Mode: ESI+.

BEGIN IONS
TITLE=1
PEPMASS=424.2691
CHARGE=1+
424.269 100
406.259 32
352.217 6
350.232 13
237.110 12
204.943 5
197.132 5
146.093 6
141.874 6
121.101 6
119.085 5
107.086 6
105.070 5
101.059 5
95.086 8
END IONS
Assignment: The ion is C23H38NO6+. tR 289 s.
Peaks:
95.086 C7H11+
101.059 C5H9O2+
105.070 C8H9+
107.086 C8H11+
119.085 C9H11+
121.101 C9H13+
197.132 C15H17+
350.232 C20H32NO4+ loss of C3H6O2
406.259 C23H36NO5+ loss of H2O
424.269 C23H38NO6+ (precursor)

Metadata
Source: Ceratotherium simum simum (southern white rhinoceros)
Instrument: Q Exactive
This injection: setting: zoo; extract: methanol-water (1:1); health: healthy; latitude and longitude as deposited: 32.88 N, 117.23 W; method: C18 reverse phase, positive ESI, Q Exactive; sex: female; material: feces
Data set: SD Zoo - Rhino fecal samples 2019
